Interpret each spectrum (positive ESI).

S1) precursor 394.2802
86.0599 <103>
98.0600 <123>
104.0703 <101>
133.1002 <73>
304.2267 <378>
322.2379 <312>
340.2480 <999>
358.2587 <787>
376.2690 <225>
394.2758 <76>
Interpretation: Likely formula C19H39NO7 ([M+H]+, ion C19H40NO7+). Confidence 0.98. RT 345 s.
Assigned peaks: 86.0599: C4H8NO+ | 98.0600: C5H8NO+ | 104.0703: C4H10NO2+ | 133.1002: C10H13+ | 304.2267: C19H30NO2+ loss of H10O5 | 340.2480: C19H34NO4+ loss of 3 H2O | 358.2587: C19H36NO5+ loss of 2 H2O | 376.2690: C19H38NO6+ loss of H2O | 394.2758: C19H40NO7+ precursor

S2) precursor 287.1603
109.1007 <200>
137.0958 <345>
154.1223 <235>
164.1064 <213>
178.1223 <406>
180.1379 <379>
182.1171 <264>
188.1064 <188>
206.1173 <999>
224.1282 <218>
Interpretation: Likely formula C13H22N2O5 ([M+H]+, ion C13H23N2O5+). Class: Carboxylic acids and derivatives. Confidence 0.94. RT 363 s.
Assigned peaks: 109.1007: C8H13+ | 137.0958: C9H13O+ | 154.1223: C9H16NO+ | 164.1064: C10H14NO+ | 178.1223: C11H16NO+ | 180.1379: C11H18NO+ | 182.1171: C10H16NO2+ | 188.1064: C12H14NO+ loss of CH9NO4 | 206.1173: C12H16NO2+ loss of CH7NO3 | 224.1282: C12H18NO3+ loss of CH5NO2

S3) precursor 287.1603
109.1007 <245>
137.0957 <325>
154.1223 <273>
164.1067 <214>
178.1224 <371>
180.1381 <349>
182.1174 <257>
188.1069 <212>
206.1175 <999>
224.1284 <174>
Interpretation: Likely formula C13H22N2O5 ([M+H]+, ion C13H23N2O5+). Confidence 0.94. RT 350 s.
Assigned peaks: 109.1007: C8H13+ | 137.0957: C9H13O+ | 154.1223: C9H16NO+ | 164.1067: C10H14NO+ | 178.1224: C11H16NO+ | 180.1381: C11H18NO+ | 182.1174: C10H16NO2+ | 188.1069: C12H14NO+ loss of CH9NO4 | 206.1175: C12H16NO2+ loss of CH7NO3 | 224.1284: C12H18NO3+ loss of CH5NO2

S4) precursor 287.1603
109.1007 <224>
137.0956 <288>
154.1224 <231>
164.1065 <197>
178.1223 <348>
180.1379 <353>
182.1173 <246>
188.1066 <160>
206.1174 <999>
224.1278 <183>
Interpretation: Likely formula C13H22N2O5 ([M+H]+, ion C13H23N2O5+). Class: Carboxylic acids and derivatives. Confidence 0.94. RT 360 s.
Assigned peaks: 109.1007: C8H13+ | 137.0956: C9H13O+ | 154.1224: C9H16NO+ | 164.1065: C10H14NO+ | 178.1223: C11H16NO+ | 180.1379: C11H18NO+ | 182.1173: C10H16NO2+ | 188.1066: C12H14NO+ loss of CH9NO4 | 206.1174: C12H16NO2+ loss of CH7NO3 | 224.1278: C12H18NO3+ loss of CH5NO2

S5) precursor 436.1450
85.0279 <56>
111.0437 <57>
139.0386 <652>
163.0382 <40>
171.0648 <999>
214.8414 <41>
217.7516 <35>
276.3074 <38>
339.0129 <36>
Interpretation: The ion is C17H26NO12+. Confidence 0.99. RT 365 s.
Assigned peaks: 85.0279: C4H5O2+ | 111.0437: C6H7O2+ | 139.0386: C7H7O3+ | 171.0648: C8H11O4+

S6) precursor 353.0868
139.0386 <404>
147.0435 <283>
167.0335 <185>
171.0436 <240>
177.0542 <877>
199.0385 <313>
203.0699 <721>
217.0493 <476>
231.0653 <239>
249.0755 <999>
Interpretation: Likely formula C16H16O9 ([M+H]+, ion C16H17O9+). Confidence 0.87. RT 349 s.
Assigned peaks: 139.0386: C7H7O3+ | 147.0435: C9H7O2+ | 167.0335: C8H7O4+ | 171.0436: C11H7O2+ | 177.0542: C10H9O3+ | 199.0385: C12H7O3+ | 203.0699: C12H11O3+ | 217.0493: C12H9O4+ | 231.0653: C13H11O4+ | 249.0755: C13H13O5+

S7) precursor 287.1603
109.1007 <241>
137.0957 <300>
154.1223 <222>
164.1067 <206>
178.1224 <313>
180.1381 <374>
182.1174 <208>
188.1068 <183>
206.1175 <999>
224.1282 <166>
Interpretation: Likely formula C13H22N2O5 ([M+H]+, ion C13H23N2O5+). Confidence 0.94. RT 356 s.
Assigned peaks: 109.1007: C8H13+ | 137.0957: C9H13O+ | 154.1223: C9H16NO+ | 164.1067: C10H14NO+ | 178.1224: C11H16NO+ | 180.1381: C11H18NO+ | 182.1174: C10H16NO2+ | 188.1068: C12H14NO+ loss of CH9NO4 | 206.1175: C12H16NO2+ loss of CH7NO3 | 224.1282: C12H18NO3+ loss of CH5NO2

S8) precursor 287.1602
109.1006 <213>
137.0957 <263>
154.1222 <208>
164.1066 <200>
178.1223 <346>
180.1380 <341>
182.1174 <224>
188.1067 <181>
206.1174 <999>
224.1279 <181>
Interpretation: Likely formula C13H22N2O5 ([M+H]+, ion C13H23N2O5+). Confidence 0.94. RT 346 s.
Assigned peaks: 109.1006: C8H13+ | 137.0957: C9H13O+ | 154.1222: C9H16NO+ | 164.1066: C10H14NO+ | 178.1223: C11H16NO+ | 180.1380: C11H18NO+ | 182.1174: C10H16NO2+ | 188.1067: C12H14NO+ loss of CH9NO4 | 206.1174: C12H16NO2+ loss of CH7NO3 | 224.1279: C12H18NO3+ loss of CH5NO2

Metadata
Organism or sample type: Sorghum bicolor
MS platform: Orbitrap Fusion
Strain: accession PI56
Material: root
Method: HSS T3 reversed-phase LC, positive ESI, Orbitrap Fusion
Title: Sorghum Root Metabolomics
Accession: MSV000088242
